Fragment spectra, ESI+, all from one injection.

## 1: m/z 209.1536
>25% | 125.0961 [C8H13O+ (loss of C5H8O)], 99.0804 [C6H11O+ (loss of C7H10O)], 109.0648 [C7H9O+ (loss of C6H12O)], 151.0754 [C9H11O2+ (loss of C4H10)], 133.1011, 99.0441 [C5H7O2+ (loss of C8H14)], 93.0699 [C7H9+ (loss of C6H12O2)], 107.0855 [C8H11+ (loss of C5H10O2)]
<25% | 151.1117 [C10H15O+ (loss of C3H6O)], 127.0753 [C7H11O2+ (loss of C6H10)]
Interpretation: The ion is C13H21O2+. tR 428 s.

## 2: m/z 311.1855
>25% | 167.1068 [C10H15O2+ (loss of C7H12O3)], 125.0961 [C8H13O+ (loss of C9H14O4)], 99.0441 [C5H7O2+], 109.0648 [C7H9O+], 199.1118 [C14H15O+ (loss of C3H12O4)], 275.1646 [C17H23O3+ (loss of 2 H2O)], 173.0962, 95.0855 [C7H11+], 111.0805 [C7H11O+], 153.0911 [C9H13O2+ (loss of C8H14O3)]
Interpretation: The ion is C17H27O5+. tR 437 s.

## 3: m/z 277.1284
>25% | 157.0495 [C7H9O4+ (loss of C5H12O3)]
<25% | 133.0495 [C5H9O4+ (loss of C7H12O3)], 129.0182 [C5H5O4+ (loss of C7H16O3)], 105.0182 [C3H5O4+ (loss of C9H16O3)], 115.0389 [C5H7O3+ (loss of C7H14O4)], 139.0025
Interpretation: Putatively Triethyl citrate (C12H20O7, [M+H]+): CCOC(=O)CC(O)(CC(=O)OCC)C(=O)OCC. tR 418 s.

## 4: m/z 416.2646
>25% | 183.1017 [C10H15O3+], 167.1068 [C10H15O2+], 85.0649 [C5H9O+], 121.1012, 165.0911 [C10H13O2+]
<25% | 349.2014 [C20H29O5+ (loss of CH9NO2)], 139.1118 [C9H15O+], 149.0962, 125.0598 [C7H9O2+], 99.0441 [C5H7O2+]
Interpretation: C21H38NO7+; most likely C21H34O7 as [M+NH4]+. No structure assigned. tR 432 s.

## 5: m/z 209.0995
>25% | 109.0648 [C7H9O+ (loss of C5H8S)], 151.0753, 149.0420 [C9H9S+ (loss of C3H8O)], 163.0575 [C10H11S+ (loss of C2H6O)], 209.0994 [C12H17OS+ precursor], 158.1090 [C12H14+•]
<25% | 191.0887 [C12H15S+ (loss of H2O)], 143.0855 [C11H11+ (loss of CH6OS)], 162.0497, 121.1012
Interpretation: The ion is C12H17OS+. tR 424 s.

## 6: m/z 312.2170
>25% | 219.1381 [C14H19O2+ (loss of C3H11NO2)], 99.0441 [C5H7O2+], 277.1804 [C17H25O3+ (loss of H2O + NH3)], 183.1018 [C10H15O3+ (loss of C7H15NO)], 149.0962, 109.0649 [C7H9O+], 201.1274 [C14H17O+ (loss of C3H13NO3)], 259.1697 [C17H23O2+ (loss of 2 H2O + NH3)], 277.1443, 107.0856 [C8H11+]
Interpretation: C17H30NO4+; most likely C17H26O4 as [M+NH4]+. No structure assigned. tR 411 s.

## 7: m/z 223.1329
>25% | 95.0492 [C6H7O+ (loss of C7H12O2)], 137.0598 [C8H9O2+ (loss of C5H10O)], 205.1224 [C13H17O2+ (loss of H2O)], 223.1329 [C13H19O3+ precursor], 165.0547 [C9H9O3+ (loss of C4H10)], 163.1118 [C11H15O+ (loss of C2H4O2)], 95.0855 [C7H11+ (loss of C6H8O3)], 153.0911 [C9H13O2+ (loss of C4H6O)], 159.1169 [C12H15+ (loss of CH2O2 + H2O)]
<25% | 123.0804
Interpretation: The ion is C13H19O3+. tR 429 s.

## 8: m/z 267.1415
>25% | 249.1305 [C15H21OS+ (loss of H2O)], 267.1410 [C15H23O2S+ precursor], 193.0683 [C11H13OS+ (loss of C4H10O)]
<25% | 200.1560 [C15H20+•], 216.1510 [C15H20O+•], 177.0734 [C11H13S+ (loss of C4H10O2)], 193.1046 [C12H17S+ (loss of C3H6O2)], 220.0918, 171.1169 [C13H15+ (loss of C2H8O2S)], 121.1012
Interpretation: The ion is C15H23O2S+. tR 454 s.

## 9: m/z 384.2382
>25% | 99.0441 [C5H7O2+], 183.1017 [C10H15O3+], 331.1904 [C20H27O4+ (loss of 2 H2O + NH3)], 349.2013 [C20H29O5+ (loss of H2O + NH3)], 127.0754 [C7H11O2+], 233.1537 [C15H21O2+ (loss of C5H13NO4)], 313.1801 [C20H25O3+ (loss of H9NO3)], 109.0649 [C7H9O+], 133.1012, 165.0911 [C10H13O2+]
Interpretation: C20H34NO6+; most likely C20H30O6 as [M+NH4]+. No structure assigned. tR 449 s.

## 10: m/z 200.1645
>25% | 200.1646 [C11H22NO2+ precursor]
<25% | 144.1020 [C7H14NO2+ (loss of C4H8)], 88.0394 [C3H6NO2+ (loss of C8H16)], 109.0649 [C7H9O+ (loss of C4H13NO)], 155.0163, 91.0543 [C7H7+ (loss of C4H15NO2)], 119.0606, 128.9508, 107.0492 [C7H7O+ (loss of C4H15NO)], 165.0914
Interpretation: The ion is C11H22NO2+. tR 440 s.

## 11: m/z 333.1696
>25% | 333.1690 [C19H25O5+ precursor], 301.1436 [C18H21O4+ (loss of CH4O)], 131.0492 [C9H7O+], 115.0754 [C6H11O2+], 173.0599 [C11H9O2+ (loss of C8H16O3)], 187.0755 [C12H11O2+ (loss of C7H14O3)], 137.0598 [C8H9O2+ (loss of C11H16O3)], 205.0860 [C12H13O3+ (loss of C7H12O2)], 163.0755 [C10H11O2+ (loss of C9H14O3)], 109.0649 [C7H9O+]
Interpretation: The ion is C19H25O5+. tR 433 s.

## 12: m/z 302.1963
>25% | 99.0441 [C5H7O2+], 145.0860, 207.1381 [C13H19O2+ (loss of C2H9NO3)], 85.0649 [C5H9O+], 209.1173 [C12H17O3+ (loss of C3H11NO2)], 103.0754 [C5H11O2+ (loss of C10H17NO3)]
<25% | 147.1169 [C11H15+ (loss of C4H13NO5)], 253.1436 [C14H21O4+ (loss of CH7NO)], 189.1274 [C13H17O+ (loss of C2H11NO4)], 167.1068 [C10H15O2+ (loss of C5H13NO3)]
Interpretation: C15H28NO5+; most likely C15H24O5 as [M+NH4]+. No structure assigned. tR 413 s.

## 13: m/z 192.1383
>25% | 192.1383 [C12H18NO+ precursor], 119.0492 [C8H7O+ (piece *C(=O)c1cccc(C)c1)]
<25% | 100.0757 [C5H10NO+ (piece *C(=O)N(CC)CC)], 91.0542
Interpretation: Best structure, with high confidence: DEET, CCN(CC)C(=O)c1cccc(C)c1 (C12H17NO, [M+H]+). tR 452 s.
Possible structures for C12H17NO [M+H]+ (probability): DEET, CCN(CC)C(=O)c1cccc(C)c1, p=0.94 | something else, p=0.06

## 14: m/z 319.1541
>25% | 151.0391 [C8H7O3+ (loss of C10H16O2)], 319.1542 [C18H23O5+ precursor], 301.1444 [C18H21O4+ (loss of H2O)], 259.1331 [C16H19O3+ (loss of C2H4O2)], 131.0492 [C9H7O+ (loss of C9H16O4)], 111.0805 [C7H11O+], 241.1225 [C16H17O2+ (loss of C2H6O3)], 137.0598 [C8H9O2+ (loss of C10H14O3)]
<25% | 85.0649 [C5H9O+], 163.0754 [C10H11O2+ (loss of C8H12O3)]
Interpretation: The ion is C18H23O5+. tR 422 s.

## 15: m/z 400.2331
>25% | 267.1592 [C15H23O4+ (loss of C5H11NO3)], 209.1172 [C12H17O3+ (loss of C8H17NO4)], 183.1017 [C10H15O3+], 99.0441 [C5H7O2+], 165.0911 [C10H13O2+], 249.1487 [C15H21O3+ (loss of C5H13NO4)]
<25% | 347.1856 [C20H27O5+ (loss of 2 H2O + NH3)], 365.1965 [C20H29O6+ (loss of H2O + NH3)], 223.1329 [C13H19O3+ (loss of C7H15NO4)], 167.1067 [C10H15O2+]
Interpretation: C20H34NO7+; most likely C20H30O7 as [M+NH4]+. No structure assigned. tR 419 s.

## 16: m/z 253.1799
>25% | 159.1169 [C12H15+ (loss of C3H10O3)], 173.1326 [C13H17+ (loss of C2H8O3)], 217.1589 [C15H21O+ (loss of 2 H2O)], 235.1694 [C15H23O2+ (loss of H2O)], 199.1482 [C15H19+ (loss of 3 H2O)], 121.1012, 119.0856 [C9H11+ (loss of C6H14O3)], 133.1012, 107.0856 [C8H11+ (loss of C7H14O3)], 147.1169 [C11H15+ (loss of C4H10O3)]
Interpretation: C15H25O3+; most likely C15H24O3 as [M+H]+. No structure assigned. tR 450 s.

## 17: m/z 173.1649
>25% | 130.1591 [C8H20N+ (loss of HNCO)], 173.1648 [C9H21N2O+ precursor]
<25% | 117.1022 [C5H13N2O+ (loss of C4H8)], 156.1384 [C9H18NO+ (loss of NH3)], 131.0856, 145.1012, 100.0757
Interpretation: C9H21N2O+; most likely C9H20N2O as [M+H]+. No structure assigned. Class: Organic carbonic acids and derivatives. tR 439 s.
Possible structures for C9H20N2O [M+H]+ (probability): 1,1-dibutylurea, CCCCN(CCCC)C(N)=O, p=0.46 | something else, p=0.54

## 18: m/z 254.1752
>25% | 236.1646 [C14H22NO2+ (loss of H2O)], 96.0808 [C6H10N+ (loss of C8H14O3)], 123.0804
<25% | 114.0914 [C6H12NO+ (loss of C8H12O2)], 95.0856 [C7H11+ (loss of C7H13NO3)], 254.1725 [C14H24NO3+ precursor], 219.1380 [C14H19O2+ (loss of H2O + NH3)], 237.1485 [C14H21O3+ (loss of NH3)], 126.0914 [C7H12NO+ (loss of C7H12O2)], 98.0964 [C6H12N+ (loss of C8H12O3)]
Interpretation: The ion is C14H24NO3+. tR 430 s.

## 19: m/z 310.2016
>25% | 135.0805, 99.0441 [C5H7O2+], 209.1173 [C12H17O3+ (loss of C5H11NO)], 95.0856 [C7H11+], 181.0861 [C10H13O3+ (loss of C7H15NO)], 109.0649 [C7H9O+], 175.1119 [C12H15O+ (loss of C5H13NO3)], 275.1643 [C17H23O3+ (loss of H2O + NH3)], 133.1012, 215.1432 [C15H19O+ (loss of C2H9NO3)]
Interpretation: The ion is C17H28NO4+. tR 445 s.

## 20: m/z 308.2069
>25% | 215.1280 [C11H19O4+ (loss of C3H11NO2)], 273.1700 [C14H25O5+ (loss of H2O + NH3)]
<25% | 197.1173 [C11H17O3+ (loss of C3H13NO3)], 199.1328 [C11H19O3+ (loss of C3H11NO3)], 103.0754 [C5H11O2+], 125.0962 [C8H13O+ (loss of C6H17NO5)], 229.1435 [C12H21O4+ (loss of C2H9NO2)], 97.1013 [C7H13+], 99.0441 [C5H7O2+], 291.1821
Interpretation: C14H30NO6+; most likely C14H26O6 as [M+NH4]+. No structure assigned. tR 427 s.
Possible structures for C14H26O6 [M+NH4]+ (probability): COCCOCCOC(=O)CCCCCCCC(=O)O (in silico), p=0.13 | something else, p=0.87

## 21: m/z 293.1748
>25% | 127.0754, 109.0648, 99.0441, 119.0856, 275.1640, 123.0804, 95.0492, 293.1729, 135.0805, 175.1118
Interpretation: Unassigned. tR 411 s.

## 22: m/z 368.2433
>25% | 101.0598 [C5H9O2+], 233.1538 [C15H21O2+ (loss of C5H13NO3)], 215.1433, 333.2063 [C20H29O4+ (loss of H2O + NH3)], 315.1956 [C20H27O3+ (loss of 2 H2O + NH3)], 109.0649 [C7H9O+], 193.1224 [C12H17O2+ (loss of C8H17NO3)]
<25% | 175.1119 [C12H15O+ (loss of C8H19NO4)], 191.1430 [C13H19O+ (loss of C7H15NO4)], 99.0441 [C5H7O2+]
Interpretation: C20H34NO5+; most likely C20H30O5 as [M+NH4]+. No structure assigned. tR 441 s.

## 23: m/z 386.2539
>25% | 333.2062 [C20H29O4+ (loss of 2 H2O + NH3)], 99.0441 [C5H7O2+], 351.2169 [C20H31O5+ (loss of H2O + NH3)], 169.1224 [C10H17O2+], 205.1224 [C13H17O2+ (loss of C7H19NO4)], 223.1329 [C13H19O3+ (loss of C7H17NO3)], 183.1017 [C10H15O3+], 315.1955 [C20H27O3+ (loss of H9NO3)], 109.0649 [C7H9O+], 111.0805 [C7H11O+]
Interpretation: C20H36NO6+; most likely C20H32O6 as [M+NH4]+. No structure assigned. tR 436 s.

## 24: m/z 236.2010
>25% | 191.1431 [C13H19O+ (loss of C2H7N)]
<25% | 236.2012 [C15H26NO+ precursor], 174.1491, 156.1385, 149.0961
Interpretation: The ion is C15H26NO+. tR 408 s.

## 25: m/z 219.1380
>25% | 177.1274 [C12H17O+ (loss of C2H2O)], 219.1380 [C14H19O2+ precursor], 159.1170 [C12H15+ (loss of C2H4O2)], 177.0913 [C11H13O2+ (loss of C3H6)], 201.1274 [C14H17O+ (loss of H2O)], 159.0806 [C11H11O+ (loss of C3H8O)], 161.0962 [C11H13O+ (loss of C3H6O)], 97.0285 [C5H5O2+ (loss of C9H14)], 176.0833 [C11H12O2+•], 131.0856 [C10H11+ (loss of C4H8O2)]
Interpretation: The ion is C14H19O2+. tR 436 s.

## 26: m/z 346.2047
>25% | 121.1012, 245.1902 [C17H25O+ (loss of H7NO3S)], 187.1482 [C14H19+ (loss of C3H13NO4S)], 95.0856 [C7H11+], 147.1169 [C11H15+ (loss of C6H17NO4S)], 227.1796, 311.1664, 93.0700 [C7H9+], 329.1781 [C17H29O4S+ (loss of NH3)]
<25% | 145.1013
Interpretation: C17H32NO4S+; most likely C17H28O4S as [M+NH4]+. No structure assigned. tR 433 s.

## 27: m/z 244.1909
>25% | 226.1800 [C13H24NO2+ (loss of H2O)], 180.1745 [C12H22N+ (loss of CH2O2 + H2O)]
<25% | 208.1694 [C13H22NO+ (loss of 2 H2O)], 163.1480 [C12H19+ (loss of CH7NO3)], 81.0700 [C6H9+ (loss of C7H17NO3)], 95.0854 [C7H11+ (loss of C6H15NO3)], 107.0854 [C8H11+ (loss of C5H15NO3)], 83.0856 [C6H11+ (loss of C7H15NO3)], 121.1010, 181.1584 [C12H21O+ (loss of CH5NO2)]
Interpretation: C13H26NO3+; most likely C13H25NO3 as [M+H]+. No structure assigned. Class: Fatty Acyls. tR 446 s.
Possible structures for C13H25NO3 [M+H]+ (probability): 13-amino-13-oxotridecanoic acid, NC(=O)CCCCCCCCCCCC(=O)O (in silico), p=0.21 | something else, p=0.79

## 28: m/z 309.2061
>25% | 99.0441 [C5H7O2+], 125.0962 [C8H13O+ (loss of C10H16O3)], 109.0649 [C7H9O+], 123.0805, 107.0856 [C8H11+], 133.1013, 97.0649 [C6H9O+], 149.0963, 291.1957 [C18H27O3+ (loss of H2O)], 93.0700 [C7H9+]
Interpretation: The ion is C18H29O4+. tR 415 s.

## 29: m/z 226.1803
>25% | 226.1802 [C13H24NO2+ precursor], 180.1747 [C12H22N+ (loss of CH2O2)], 163.1482 [C12H19+ (loss of CH5NO2)], 81.0701 [C6H9+ (loss of C7H15NO2)], 95.0855 [C7H11+ (loss of C6H13NO2)], 83.0857 [C6H11+ (loss of C7H13NO2)]
<25% | 107.0856 [C8H11+ (loss of C5H13NO2)], 121.1012, 208.1696 [C13H22NO+ (loss of H2O)], 97.1012 [C7H13+ (loss of C6H11NO2)]
Interpretation: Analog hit: Brassylic acid | O=C(O)CCCCCCCCCCCC(=O)O | [M+H-H2O]+ | delta -0.9840 | +HN -O. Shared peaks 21, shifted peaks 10. Ion formula C13H24NO2+. Likely change: O replaced by NH (such as acid to amide). Treat the relationship as a lead only. May be an in-source fragment of scan 27. tR 446 s.

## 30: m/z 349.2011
>25% | 99.0441 [C5H7O2+], 183.1018 [C10H15O3+ (loss of C10H14O2)], 349.2003 [C20H29O5+ precursor], 165.0911 [C10H13O2+ (loss of C10H16O3)], 85.0649 [C5H9O+], 331.1906 [C20H27O4+ (loss of H2O)], 107.0856 [C8H11+], 109.0649 [C7H9O+], 145.1013, 93.0700 [C7H9+]
Interpretation: The ion is C20H29O5+. tR 423 s.

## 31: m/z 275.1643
>25% | 275.1642 [C17H23O3+ precursor], 109.0648 [C7H9O+ (loss of C10H14O2)], 175.1118 [C12H15O+ (loss of C5H8O2)], 155.0526, 217.1225 [C14H17O2+ (loss of C3H6O)], 93.0699 [C7H9+ (loss of C10H14O3)], 123.0804, 257.1541 [C17H21O2+ (loss of H2O)], 199.1117 [C14H15O+ (loss of C3H8O2)], 215.1432 [C15H19O+ (loss of C2H4O2)]
Interpretation: The ion is C17H23O3+. tR 418 s.

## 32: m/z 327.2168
>25% | 155.1067 [C9H15O2+ (loss of C9H16O3)], 139.1118 [C9H15O+ (loss of C9H16O4)], 97.0649 [C6H9O+]
<25% | 137.0962 [C9H13O+ (loss of C9H18O4)], 83.0493 [C5H7O+], 109.0649 [C7H9O+], 95.0856 [C7H11+], 99.0441 [C5H7O2+], 93.0700 [C7H9+], 127.0754 [C7H11O2+]
Interpretation: The ion is C18H31O5+. tR 453 s.

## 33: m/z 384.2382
>25% | 183.1017 [C10H15O3+], 349.2013 [C20H29O5+ (loss of H2O + NH3)], 331.1903 [C20H27O4+ (loss of 2 H2O + NH3)], 99.0441 [C5H7O2+], 165.0911 [C10H13O2+], 267.1584 [C15H23O4+ (loss of C5H11NO2)], 167.1068 [C10H15O2+], 109.0648 [C7H9O+], 149.0962, 249.1483 [C15H21O3+ (loss of C5H13NO3)]
Interpretation: C20H34NO6+; most likely C20H30O6 as [M+NH4]+. No structure assigned. tR 427 s.

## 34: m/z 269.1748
>25% | 233.1536 [C15H21O2+ (loss of 2 H2O)], 101.0597 [C5H9O2+ (loss of C10H16O2)], 107.0855 [C8H11+ (loss of C7H14O4)], 251.1642 [C15H23O3+ (loss of H2O)], 197.1324 [C15H17+ (loss of H8O4)], 215.1431 [C15H19O+ (loss of 3 H2O)], 123.1168 [C9H15+ (loss of C6H10O4)], 173.1325 [C13H17+ (loss of C2H8O4)], 129.0545 [C6H9O3+ (loss of C9H16O)], 105.0699 [C8H9+ (loss of C7H16O4)]
Interpretation: The ion is C15H25O4+. tR 437 s.

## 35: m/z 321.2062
>25% | 267.1745 [C19H23O+ (loss of 3 H2O)], 99.0441 [C5H7O2+], 135.0804, 109.0649 [C7H9O+], 163.1118 [C11H15O+ (loss of C8H14O3)], 285.1851 [C19H25O2+ (loss of 2 H2O)], 153.0910 [C9H13O2+ (loss of C10H16O2)], 145.1012, 93.0699 [C7H9+], 227.1432 [C16H19O+ (loss of C3H10O3)]
Interpretation: C19H29O4+; most likely C19H28O4 as [M+H]+. No structure assigned. tR 455 s.

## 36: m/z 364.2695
>25% | 167.1067 [C10H15O2+ (loss of C8H23NO4)], 85.0649 [C5H9O+]
<25% | 185.1173 [C10H17O3+ (loss of C8H21NO3)], 149.0962, 107.0855 [C8H11+], 109.0648 [C7H9O+], 121.1012, 125.0961 [C8H13O+], 139.1118 [C9H15O+], 131.0856 [C10H11+]
Interpretation: C18H38NO6+; most likely C18H34O6 as [M+NH4]+. No structure assigned. tR 450 s.

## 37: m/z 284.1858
>25% | 99.0440 [C5H7O2+ (loss of C10H19NO2)], 231.1380 [C15H19O2+ (loss of 2 H2O + NH3)], 249.1485 [C15H21O3+ (loss of H2O + NH3)]
<25% | 173.0961 [C12H13O+ (loss of C3H13NO3)], 267.1591 [C15H23O4+ (loss of NH3)], 153.0910 [C9H13O2+ (loss of C6H13NO2)], 191.1066 [C12H15O2+ (loss of C3H11NO2)], 109.0648 [C7H9O+ (loss of C8H17NO3)], 213.1274 [C15H17O+ (loss of H9NO3)], 189.1273 [C13H17O+ (loss of C2H9NO3)]
Interpretation: C15H26NO4+; most likely C15H22O4 as [M+NH4]+. No structure assigned. tR 418 s.

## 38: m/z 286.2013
>25% | 251.1641 [C15H23O3+ (loss of H2O + NH3)], 269.1747 [C15H25O4+ (loss of NH3)], 233.1535 [C15H21O2+ (loss of 2 H2O + NH3)], 197.1323 [C15H17+ (loss of H11NO4)], 101.0597 [C5H9O2+ (loss of C10H19NO2)], 215.1431 [C15H19O+ (loss of H9NO3)], 107.0854 [C8H11+ (loss of C7H17NO4)], 123.1167 [C9H15+ (loss of C6H13NO4)], 129.0545 [C6H9O3+ (loss of C9H19NO)]
<25% | 173.1324 [C13H17+ (loss of C2H11NO4)]
Interpretation: C15H28NO4+; most likely C15H24O4 as [M+NH4]+. No structure assigned. tR 436 s.

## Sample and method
Source given for the study: environmental samples
MS platform: Q Exactive
Study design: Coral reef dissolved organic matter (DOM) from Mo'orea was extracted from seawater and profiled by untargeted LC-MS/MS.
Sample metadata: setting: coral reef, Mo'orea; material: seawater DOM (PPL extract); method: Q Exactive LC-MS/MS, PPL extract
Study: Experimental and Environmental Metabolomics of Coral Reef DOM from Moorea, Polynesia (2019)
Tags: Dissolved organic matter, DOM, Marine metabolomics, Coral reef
